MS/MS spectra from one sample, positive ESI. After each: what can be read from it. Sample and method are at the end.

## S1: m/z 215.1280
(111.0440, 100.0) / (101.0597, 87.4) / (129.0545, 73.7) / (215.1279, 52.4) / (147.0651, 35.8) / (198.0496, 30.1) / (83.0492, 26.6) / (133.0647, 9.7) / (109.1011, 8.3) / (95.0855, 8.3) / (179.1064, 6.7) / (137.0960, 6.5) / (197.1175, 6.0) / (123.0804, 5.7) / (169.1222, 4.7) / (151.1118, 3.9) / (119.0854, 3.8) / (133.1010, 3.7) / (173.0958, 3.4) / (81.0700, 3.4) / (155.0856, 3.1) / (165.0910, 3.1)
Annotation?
C11H19O4+; most likely C11H18O4 as [M+H]+. No structure assigned. It comes off at 7.5 min.
Peak assignments: 83.0492 C5H7O+ (loss of C6H12O3) | 95.0855 C7H11+ (loss of C4H8O4) | 101.0597 C5H9O2+ (loss of C6H10O2) | 109.1011 C8H13+ (loss of C3H6O4) | 111.0440 C6H7O2+ (loss of C5H12O2) | 123.0804 C8H11O+ (loss of C3H8O3) | 129.0545 C6H9O3+ (loss of C5H10O) | 133.0647 C9H9O+ (loss of C2H10O3) | 137.0960 C9H13O+ (loss of C2H6O3) | 147.0651 C6H11O4+ (loss of C5H8) | 169.1222 C10H17O2+ (loss of CH2O2) | 179.1064 C11H15O2+ (loss of 2 H2O) | 197.1175 C11H17O3+ (loss of H2O) | 215.1279 C11H19O4+ (precursor)

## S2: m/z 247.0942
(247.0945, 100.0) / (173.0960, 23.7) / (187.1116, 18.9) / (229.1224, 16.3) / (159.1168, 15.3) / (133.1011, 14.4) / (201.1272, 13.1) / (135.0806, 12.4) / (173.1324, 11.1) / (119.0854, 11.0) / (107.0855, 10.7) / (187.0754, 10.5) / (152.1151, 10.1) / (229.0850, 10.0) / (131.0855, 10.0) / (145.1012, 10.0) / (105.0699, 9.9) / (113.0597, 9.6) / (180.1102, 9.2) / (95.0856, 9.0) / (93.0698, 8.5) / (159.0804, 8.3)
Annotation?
C12H16NaO4+; most likely C12H16O4 as [M+Na]+. No structure assigned. It comes off at 7.5 min.
Peak assignments: 93.0698 C7H9+ (loss of C5H7NaO4) | 95.0856 C7H11+ (loss of C5H5NaO4) | 105.0699 C8H9+ (loss of C4H7NaO4) | 107.0855 C8H11+ (loss of C4H5NaO4) | 113.0597 C6H9O2+ (loss of C6H7NaO2) | 119.0854 C9H11+ (loss of C3H5NaO4) | 131.0855 C10H11+ (loss of C2H5NaO4) | 133.1011 C10H13+ (loss of C2H3NaO4) | 135.0806 C9H11O+ (loss of C3H5NaO3) | 145.1012 C11H13+ (loss of CH3NaO4) | 159.0804 C11H11O+ (loss of CH5NaO3) | 173.0960 C12H13O+ (loss of H3NaO3) | 187.0754 C12H11O2+ (loss of H5NaO2) | 247.0945 C12H16NaO4+ (precursor)

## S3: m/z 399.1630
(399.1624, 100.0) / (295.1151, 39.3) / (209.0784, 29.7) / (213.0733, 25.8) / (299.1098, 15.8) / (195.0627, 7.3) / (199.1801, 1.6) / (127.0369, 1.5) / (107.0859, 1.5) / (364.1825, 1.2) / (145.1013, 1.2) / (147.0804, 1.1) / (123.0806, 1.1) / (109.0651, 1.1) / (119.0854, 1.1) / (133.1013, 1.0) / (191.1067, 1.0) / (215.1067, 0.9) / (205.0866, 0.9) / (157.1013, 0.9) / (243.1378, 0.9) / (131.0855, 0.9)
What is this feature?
C17H28NaO9+; most likely C17H28O9 as [M+Na]+. No structure assigned. Class: Carboxylic acids and derivatives. It comes off at 7.5 min.
Peak assignments: 195.0627 C8H12NaO4+ | 209.0784 C9H14NaO4+ (loss of C8H14O5) | 213.0733 C8H14NaO5+ (loss of C9H14O4) | 295.1151 C13H20NaO6+ (loss of C4H8O3) | 299.1098 C12H20NaO7+ (loss of C5H8O2) | 399.1624 C17H28NaO9+ (precursor)
Possible structures for C17H28O9 [M+Na]+ (probability): 15% COC(=O)CC(C)OC(=O)CC(C)OC(=O)CC(C)OC(=O)CC(C)O (in silico) | 85% not listed

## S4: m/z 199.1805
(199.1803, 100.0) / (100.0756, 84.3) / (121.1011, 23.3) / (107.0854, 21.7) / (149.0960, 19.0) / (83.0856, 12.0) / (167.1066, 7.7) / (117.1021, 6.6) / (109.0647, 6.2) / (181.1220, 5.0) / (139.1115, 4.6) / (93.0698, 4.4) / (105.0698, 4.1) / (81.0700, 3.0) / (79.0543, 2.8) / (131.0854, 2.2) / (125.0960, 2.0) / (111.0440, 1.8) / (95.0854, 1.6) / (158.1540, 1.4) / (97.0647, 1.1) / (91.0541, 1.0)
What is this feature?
C11H23N2O+; most likely C11H22N2O as [M+H]+. No structure assigned. It comes off at 7.5 min.
Peak assignments: 83.0856 C6H11+ (loss of C5H12N2O) | 93.0698 C7H9+ (loss of C4H14N2O) | 100.0756 C5H10NO+ (loss of C6H13N) | 105.0698 C8H9+ (loss of C3H14N2O) | 107.0854 C8H11+ (loss of C3H12N2O) | 109.0647 C7H9O+ (loss of C4H14N2) | 117.1021 C5H13N2O+ (loss of C6H10) | 121.1011 C9H13+ (loss of C2H10N2O) | 139.1115 C9H15O+ (loss of C2H8N2) | 199.1803 C11H23N2O+ (precursor)

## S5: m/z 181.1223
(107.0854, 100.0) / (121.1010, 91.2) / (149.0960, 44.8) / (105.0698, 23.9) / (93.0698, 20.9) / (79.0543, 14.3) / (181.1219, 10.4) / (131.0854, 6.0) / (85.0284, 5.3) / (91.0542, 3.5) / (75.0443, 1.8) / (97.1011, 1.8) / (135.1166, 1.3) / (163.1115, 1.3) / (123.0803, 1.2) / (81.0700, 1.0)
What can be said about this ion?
Ion formula C11H17O2+; adduct and structure open. It comes off at 7.6 min.
Peak assignments: 79.0543 C6H7+ (loss of C5H10O2) | 85.0284 C4H5O2+ (loss of C7H12) | 93.0698 C7H9+ (loss of C4H8O2) | 105.0698 C8H9+ (loss of C3H8O2) | 107.0854 C8H11+ (loss of C3H6O2) | 121.1010 C9H13+ (loss of C2H4O2) | 131.0854 C10H11+ (loss of CH6O2) | 149.0960 C10H13O+ (loss of CH4O) | 181.1219 C11H17O2+ (precursor)

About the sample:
Source given for the study: environmental samples
Mass spectrometer: Q Exactive
Preparation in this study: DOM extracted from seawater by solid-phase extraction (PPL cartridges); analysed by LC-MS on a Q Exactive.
Sample: extract: solid-phase extraction (PPL); setting: coral reef; material: coral reef seawater dissolved organic matter; method: Q Exactive LC-MS
Title: DOM - Curacao Coral Reef
Keywords: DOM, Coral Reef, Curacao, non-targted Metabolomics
